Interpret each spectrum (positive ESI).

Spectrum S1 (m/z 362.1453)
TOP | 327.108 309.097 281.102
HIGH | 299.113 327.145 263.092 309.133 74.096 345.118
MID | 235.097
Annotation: The ion is C15H24NO9+. Confidence 0.99. Observed at 195 s.
Peak formulas, by exact mass: 345.118 = C15H21O9+ loss of NH3 | 327.108 = C15H19O8+ loss of H2O + NH3 | 309.097 = C15H17O7+ loss of 2 H2O + NH3 | 299.113 = C14H19O7+ loss of CH5NO2 | 281.102 = C14H17O6+ loss of CH7NO3 | 263.092 = C14H15O5+ loss of CH9NO4 | 235.097 = C13H15O4+

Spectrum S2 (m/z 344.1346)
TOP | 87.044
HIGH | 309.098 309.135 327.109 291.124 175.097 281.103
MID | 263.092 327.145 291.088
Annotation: Likely formula C15H18O8 ([M+NH4]+, ion C15H22NO8+). Confidence 0.94. Observed at 209 s.
Peak formulas, by exact mass: 327.109 = C15H19O8+ loss of NH3 | 309.098 = C15H17O7+ loss of H2O + NH3 | 291.088 = C15H15O6+ loss of 2 H2O + NH3 | 281.103 = C14H17O6+ loss of CH5NO2 | 263.092 = C14H15O5+ loss of CH7NO3 | 175.097 = C8H15O4+ | 87.044 = C4H7O2+

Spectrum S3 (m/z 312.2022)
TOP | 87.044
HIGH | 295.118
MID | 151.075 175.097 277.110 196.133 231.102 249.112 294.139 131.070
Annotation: Likely formula C13H26O7 ([M+NH4]+, ion C13H30NO7+). Confidence 0.94. Observed at 213 s.
Peak formulas, by exact mass: 196.133 = C11H18NO2+ | 151.075 = C9H11O2+ | 131.070 = C6H11O3+ | 87.044 = C4H7O2+

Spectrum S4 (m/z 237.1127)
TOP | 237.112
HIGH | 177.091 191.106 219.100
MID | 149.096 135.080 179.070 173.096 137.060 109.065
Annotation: The ion is C13H17O4+. Confidence 1.00. Observed at 216 s.
Peak formulas, by exact mass: 237.112 = precursor | 191.106 = C12H15O2+ loss of CH2O2 | 179.070 = C10H11O3+ loss of C3H6O | 177.091 = C11H13O2+ loss of C2H4O2 | 173.096 = C12H13O+ loss of CH2O2 + H2O | 149.096 = C10H13O+ loss of C3H4O3 | 137.060 = C8H9O2+ | 135.080 = C9H11O+ | 109.065 = C7H9O+

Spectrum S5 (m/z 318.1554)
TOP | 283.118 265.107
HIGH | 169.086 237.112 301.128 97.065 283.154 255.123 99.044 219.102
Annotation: The ion is C14H24NO7+. May be an in-source fragment. Confidence 1.00. Observed at 217 s.
Peak formulas, by exact mass: 301.128 = C14H21O7+ loss of NH3 | 283.118 = C14H19O6+ loss of H2O + NH3 | 265.107 = C14H17O5+ loss of 2 H2O + NH3 | 255.123 = C13H19O5+ loss of CH5NO2 | 237.112 = C13H17O4+ loss of CH7NO3 | 219.102 = C13H15O3+ loss of CH9NO4 | 169.086 = C9H13O3+ | 99.044 = C5H7O2+ | 97.065 = C6H9O+

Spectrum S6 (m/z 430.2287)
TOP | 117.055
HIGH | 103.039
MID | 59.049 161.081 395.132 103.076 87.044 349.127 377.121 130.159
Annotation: Likely formula C17H32O11 ([M+NH4]+, ion C17H36NO11+). Class: Carboxylic acids and derivatives. Confidence 0.97. Observed at 221 s.
Peak formulas, by exact mass: 161.081 = C7H13O4+ | 117.055 = C5H9O3+ | 103.076 = C5H11O2+ | 103.039 = C4H7O3+ | 87.044 = C4H7O2+ | 59.049 = C3H7O+
Possible structures for C17H32O11 [M+NH4]+ (probability): COC(=O)COCCOCCOCCOCCOCCOCCOCC(=O)O: 44% | other: 56%

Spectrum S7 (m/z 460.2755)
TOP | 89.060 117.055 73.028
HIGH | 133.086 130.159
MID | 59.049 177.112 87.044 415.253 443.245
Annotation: The ion is C19H42NO11+. Confidence 0.99. Observed at 221 s.
Peak formulas, by exact mass: 415.253 = C18H39O10+ loss of CH3NO | 177.112 = C8H17O4+ | 133.086 = C6H13O3+ | 117.055 = C5H9O3+ | 89.060 = C4H9O2+ | 87.044 = C4H7O2+ | 73.028 = C3H5O2+ | 59.049 = C3H7O+

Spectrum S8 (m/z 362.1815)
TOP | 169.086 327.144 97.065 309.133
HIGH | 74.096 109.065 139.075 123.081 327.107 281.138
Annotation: The ion is C16H28NO8+. Confidence 0.98. Observed at 224 s.
Peak formulas, by exact mass: 327.144 = C16H23O7+ loss of H2O + NH3 | 309.133 = C16H21O6+ loss of 2 H2O + NH3 | 281.138 = C15H21O5+ loss of CH7NO3 | 169.086 = C9H13O3+ | 139.075 = C8H11O2+ | 123.081 = C8H11O+ | 109.065 = C7H9O+ | 97.065 = C6H9O+

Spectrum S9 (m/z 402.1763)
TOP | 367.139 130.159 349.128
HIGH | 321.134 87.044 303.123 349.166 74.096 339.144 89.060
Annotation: The ion is C18H28NO9+. Confidence 1.00. Observed at 225 s.
Peak formulas, by exact mass: 367.139 = C18H23O8+ loss of H2O + NH3 | 349.128 = C18H21O7+ loss of 2 H2O + NH3 | 339.144 = C17H23O7+ loss of CH5NO2 | 321.134 = C17H21O6+ loss of CH7NO3 | 303.123 = C17H19O5+ loss of CH9NO4 | 89.060 = C4H9O2+ | 87.044 = C4H7O2+

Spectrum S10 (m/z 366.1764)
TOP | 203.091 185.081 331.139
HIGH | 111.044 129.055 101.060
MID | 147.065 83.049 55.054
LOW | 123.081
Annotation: Likely formula C15H24O9 ([M+NH4]+, ion C15H28NO9+). Confidence 0.99. Observed at 226 s.
Peak formulas, by exact mass: 331.139 = C15H23O8+ loss of H2O + NH3 | 203.091 = C9H15O5+ | 185.081 = C9H13O4+ | 147.065 = C6H11O4+ | 129.055 = C6H9O3+ | 111.044 = C6H7O2+ | 101.060 = C5H9O2+ | 83.049 = C5H7O+ | 55.054 = C4H7+
Possible structures for C15H24O9 [M+NH4]+ (probability): O=C(O)CCCCC(=O)OCC(CO)OC(=O)CCCCC(=O)O: 30% | O=C(O)CCCCC(=O)OCC(O)COC(=O)CCCCC(=O)O (in silico): 10% | other: 60%

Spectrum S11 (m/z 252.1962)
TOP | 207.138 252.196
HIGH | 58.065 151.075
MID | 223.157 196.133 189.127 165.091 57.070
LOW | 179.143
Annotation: The ion is C15H26NO2+. Confidence 0.99. Observed at 226 s.
Peak formulas, by exact mass: 252.196 = precursor | 223.157 = C13H21NO2+• | 207.138 = C13H19O2+ loss of C2H7N | 196.133 = C11H18NO2+ loss of C4H8 | 189.127 = C13H17O+ loss of C2H9NO | 165.091 = C10H13O2+ loss of C5H13N | 151.075 = C9H11O2+ | 58.065 = C3H8N+ | 57.070 = C4H9+

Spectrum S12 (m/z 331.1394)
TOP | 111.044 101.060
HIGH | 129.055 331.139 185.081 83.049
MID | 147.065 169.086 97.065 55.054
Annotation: Tentative composition C15H23O8+. Confidence 0.72. May be an in-source fragment of S10. Observed at 227 s.
Peak formulas, by exact mass: 331.139 = precursor | 185.081 = C9H13O4+ | 169.086 = C9H13O3+ | 147.065 = C6H11O4+ | 129.055 = C6H9O3+ | 111.044 = C6H7O2+ | 101.060 = C5H9O2+ | 97.065 = C6H9O+ | 83.049 = C5H7O+ | 55.054 = C4H7+

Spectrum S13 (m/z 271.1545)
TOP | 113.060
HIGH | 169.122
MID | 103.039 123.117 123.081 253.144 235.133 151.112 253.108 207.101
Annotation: The ion is C14H23O5+. Confidence 1.00. Observed at 237 s.
Peak formulas, by exact mass: 253.144 = C14H21O4+ loss of H2O | 235.133 = C14H19O3+ loss of 2 H2O | 207.101 = C12H15O3+ loss of C2H8O2 | 169.122 = C10H17O2+ | 151.112 = C10H15O+ | 123.117 = C9H15+ | 123.081 = C8H11O+ | 113.060 = C6H9O2+ | 103.039 = C4H7O3+

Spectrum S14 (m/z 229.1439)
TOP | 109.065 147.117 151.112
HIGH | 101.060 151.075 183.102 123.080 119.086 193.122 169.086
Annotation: Likely formula C12H20O4 ([M+H]+, ion C12H21O4+). Confidence 0.96. Observed at 241 s.
Peak formulas, by exact mass: 193.122 = C12H17O2+ loss of 2 H2O | 183.102 = C10H15O3+ loss of C2H6O | 169.086 = C9H13O3+ loss of C3H8O | 151.112 = C10H15O+ loss of C2H6O3 | 151.075 = C9H11O2+ loss of C3H10O2 | 147.117 = C11H15+ loss of CH6O4 | 123.080 = C8H11O+ | 119.086 = C9H11+ | 109.065 = C7H9O+ | 101.060 = C5H9O2+

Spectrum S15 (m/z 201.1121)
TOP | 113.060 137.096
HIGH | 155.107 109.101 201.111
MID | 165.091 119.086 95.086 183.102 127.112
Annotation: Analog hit: Sebacic acid | O=C(O)CCCCCCCCC(=O)O | [M+H-H2O]+ | delta +15.9949 | +O. That gives C10H17O4+. The formula is firmer than the structure. Observed at 244 s.
Peak formulas, by exact mass: 201.111 = precursor | 183.102 = C10H15O3+ loss of H2O | 165.091 = C10H13O2+ loss of 2 H2O | 155.107 = C9H15O2+ loss of CH2O2 | 137.096 = C9H13O+ loss of CH2O2 + H2O | 127.112 = C8H15O+ loss of C2H2O3 | 119.086 = C9H11+ loss of CH6O4 | 113.060 = C6H9O2+ loss of C4H8O2 | 95.086 = C7H11+

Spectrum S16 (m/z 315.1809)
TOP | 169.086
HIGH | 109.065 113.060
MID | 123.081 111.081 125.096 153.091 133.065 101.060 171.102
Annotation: The ion is C16H27O6+. Confidence 0.91. Observed at 249 s.
Peak formulas, by exact mass: 171.102 = C9H15O3+ | 169.086 = C9H13O3+ | 153.091 = C9H13O2+ | 133.065 = C9H9O+ | 125.096 = C8H13O+ | 123.081 = C8H11O+ | 113.060 = C6H9O2+ | 111.081 = C7H11O+ | 109.065 = C7H9O+ | 101.060 = C5H9O2+

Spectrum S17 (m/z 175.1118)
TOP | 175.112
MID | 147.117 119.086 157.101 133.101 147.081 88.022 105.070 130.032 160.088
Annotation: The ion is C12H15O+. Confidence 1.00. Observed at 251 s.
Peak formulas, by exact mass: 175.112 = precursor | 160.088 = C11H12O+• | 157.101 = C12H13+ loss of H2O | 147.117 = C11H15+ loss of CO | 147.081 = C10H11O+ loss of C2H4 | 133.101 = C10H13+ loss of C2H2O | 119.086 = C9H11+ loss of C3H4O | 105.070 = C8H9+ loss of C4H6O

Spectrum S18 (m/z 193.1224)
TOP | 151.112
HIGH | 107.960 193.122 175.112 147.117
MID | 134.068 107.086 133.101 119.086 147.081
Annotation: The ion is C12H17O2+. Confidence 1.00. Observed at 253 s.
Peak formulas, by exact mass: 193.122 = precursor | 175.112 = C12H15O+ loss of H2O | 151.112 = C10H15O+ loss of C2H2O | 147.117 = C11H15+ loss of CH2O2 | 147.081 = C10H11O+ loss of C2H6O | 133.101 = C10H13+ loss of C2H4O2 | 119.086 = C9H11+ loss of C3H6O2 | 107.086 = C8H11+ loss of C4H6O2

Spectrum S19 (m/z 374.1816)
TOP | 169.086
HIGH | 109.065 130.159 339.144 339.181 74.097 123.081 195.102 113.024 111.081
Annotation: The ion is C17H28NO8+. Confidence 0.99. Observed at 259 s.
Peak formulas, by exact mass: 339.144 = C17H23O7+ loss of H2O + NH3 | 195.102 = C11H15O3+ | 169.086 = C9H13O3+ | 123.081 = C8H11O+ | 113.024 = C5H5O3+ | 111.081 = C7H11O+ | 109.065 = C7H9O+

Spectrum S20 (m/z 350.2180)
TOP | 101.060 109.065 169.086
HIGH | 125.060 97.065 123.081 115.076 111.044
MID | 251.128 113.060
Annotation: Likely formula C16H28O7 ([M+NH4]+, ion C16H32NO7+). Confidence 0.93. Observed at 261 s.
Peak formulas, by exact mass: 251.128 = C14H19O4+ loss of C2H13NO3 | 169.086 = C9H13O3+ | 125.060 = C7H9O2+ | 123.081 = C8H11O+ | 115.076 = C6H11O2+ | 113.060 = C6H9O2+ | 111.044 = C6H7O2+ | 109.065 = C7H9O+ | 101.060 = C5H9O2+ | 97.065 = C6H9O+

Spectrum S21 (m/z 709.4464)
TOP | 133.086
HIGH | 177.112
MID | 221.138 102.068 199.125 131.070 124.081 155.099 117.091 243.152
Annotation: Unassigned. Observed at 262 s.

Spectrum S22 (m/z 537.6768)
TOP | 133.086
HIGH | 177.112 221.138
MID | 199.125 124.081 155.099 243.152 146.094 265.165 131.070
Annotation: No confident match or formula. Observed at 268 s.

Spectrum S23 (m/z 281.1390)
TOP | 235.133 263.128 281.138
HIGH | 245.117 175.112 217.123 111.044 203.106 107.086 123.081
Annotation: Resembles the [M+H-H2O]+ spectrum of artemisinin (CC1CCC2C(C)C(=O)OC3OC4(C)CCC1C32OO4, m/z 265.1434); the precursor differs by +O. Ion formula C15H21O5+. The link is tentative. Observed at 273 s.
Peak formulas, by exact mass: 281.138 = precursor | 263.128 = C15H19O4+ loss of H2O | 245.117 = C15H17O3+ loss of 2 H2O | 235.133 = C14H19O3+ loss of CH2O2 | 217.123 = C14H17O2+ loss of CH2O2 + H2O | 203.106 = C13H15O2+ loss of C2H6O3 | 175.112 = C12H15O+ | 123.081 = C8H11O+ | 111.044 = C6H7O2+ | 107.086 = C8H11+

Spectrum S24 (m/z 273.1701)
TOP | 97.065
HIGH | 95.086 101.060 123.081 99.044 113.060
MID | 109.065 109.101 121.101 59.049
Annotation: Likely formula C14H24O5 ([M+H]+, ion C14H25O5+). Confidence 0.87. Observed at 274 s.
Peak formulas, by exact mass: 123.081 = C8H11O+ | 121.101 = C9H13+ | 113.060 = C6H9O2+ | 109.101 = C8H13+ | 109.065 = C7H9O+ | 101.060 = C5H9O2+ | 99.044 = C5H7O2+ | 97.065 = C6H9O+ | 95.086 = C7H11+ | 59.049 = C3H7O+

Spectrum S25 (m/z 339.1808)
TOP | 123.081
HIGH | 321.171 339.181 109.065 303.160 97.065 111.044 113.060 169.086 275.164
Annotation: The ion is C18H27O6+. Confidence 0.94. Observed at 282 s.
Peak formulas, by exact mass: 339.181 = precursor | 321.171 = C18H25O5+ loss of H2O | 303.160 = C18H23O4+ loss of 2 H2O | 275.164 = C17H23O3+ loss of CH2O2 + H2O | 169.086 = C9H13O3+ | 123.081 = C8H11O+ | 113.060 = C6H9O2+ | 111.044 = C6H7O2+ | 109.065 = C7H9O+ | 97.065 = C6H9O+

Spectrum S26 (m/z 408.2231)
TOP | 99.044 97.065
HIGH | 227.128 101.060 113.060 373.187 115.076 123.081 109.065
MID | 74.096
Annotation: The ion is C18H34NO9+. Confidence 0.99. Observed at 283 s.
Peak formulas, by exact mass: 373.187 = C18H29O8+ loss of H2O + NH3 | 227.128 = C12H19O4+ | 123.081 = C8H11O+ | 115.076 = C6H11O2+ | 113.060 = C6H9O2+ | 109.065 = C7H9O+ | 101.060 = C5H9O2+ | 99.044 = C5H7O2+ | 97.065 = C6H9O+

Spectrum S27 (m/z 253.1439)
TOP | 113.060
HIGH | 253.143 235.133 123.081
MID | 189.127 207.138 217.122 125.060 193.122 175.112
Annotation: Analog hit: artemisinin | CC1CCC2C(C)C(=O)OC3OC4(C)CCC1C32OO4 | [M+H-H2O]+ | delta -12.0000 | -C. That gives C14H21O4+. The link is tentative. Observed at 286 s.
Peak formulas, by exact mass: 253.143 = precursor | 235.133 = C14H19O3+ loss of H2O | 217.122 = C14H17O2+ loss of 2 H2O | 207.138 = C13H19O2+ loss of CH2O2 | 193.122 = C12H17O2+ loss of C2H4O2 | 189.127 = C13H17O+ loss of CH2O2 + H2O | 175.112 = C12H15O+ loss of C2H6O3 | 125.060 = C7H9O2+ | 123.081 = C8H11O+ | 113.060 = C6H9O2+

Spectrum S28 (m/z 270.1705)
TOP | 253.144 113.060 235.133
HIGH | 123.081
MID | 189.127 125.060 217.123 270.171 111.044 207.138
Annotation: Likely formula C14H20O4 ([M+NH4]+, ion C14H24NO4+). Confidence 0.98. Observed at 286 s.
Peak formulas, by exact mass: 270.171 = precursor | 253.144 = C14H21O4+ loss of NH3 | 235.133 = C14H19O3+ loss of H2O + NH3 | 217.123 = C14H17O2+ loss of 2 H2O + NH3 | 207.138 = C13H19O2+ loss of CH5NO2 | 189.127 = C13H17O+ loss of CH7NO3 | 125.060 = C7H9O2+ | 123.081 = C8H11O+ | 113.060 = C6H9O2+ | 111.044 = C6H7O2+

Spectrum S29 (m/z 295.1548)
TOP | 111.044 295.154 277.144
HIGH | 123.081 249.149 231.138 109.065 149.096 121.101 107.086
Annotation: Level 3: related to the [M+H-H2O]+ ion of artemisinin, CC1CCC2C(C)C(=O)OC3OC4(C)CCC1C32OO4, with +CH2O (+30.0106 Da). That gives C16H23O5+. The formula is firmer than the structure. Observed at 290 s.
Peak formulas, by exact mass: 295.154 = precursor | 277.144 = C16H21O4+ loss of H2O | 249.149 = C15H21O3+ loss of CH2O2 | 231.138 = C15H19O2+ loss of CH2O2 + H2O | 149.096 = C10H13O+ | 123.081 = C8H11O+ | 121.101 = C9H13+ | 109.065 = C7H9O+ | 107.086 = C8H11+

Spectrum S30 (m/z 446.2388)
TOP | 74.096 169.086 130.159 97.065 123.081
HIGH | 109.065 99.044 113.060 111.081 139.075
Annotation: The ion is C21H36NO9+. Confidence 0.97. Observed at 291 s.
Peak formulas, by exact mass: 169.086 = C9H13O3+ | 139.075 = C8H11O2+ | 123.081 = C8H11O+ | 113.060 = C6H9O2+ | 111.081 = C7H11O+ | 109.065 = C7H9O+ | 99.044 = C5H7O2+ | 97.065 = C6H9O+

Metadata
Species named by the depositors: Cyanobacteria
MS platform: Q Exactive
Study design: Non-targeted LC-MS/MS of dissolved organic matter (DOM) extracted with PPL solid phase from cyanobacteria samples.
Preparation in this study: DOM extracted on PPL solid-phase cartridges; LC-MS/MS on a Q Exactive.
Material: dissolved organic matter PPL extract
Extract: PPL solid phase extraction
Data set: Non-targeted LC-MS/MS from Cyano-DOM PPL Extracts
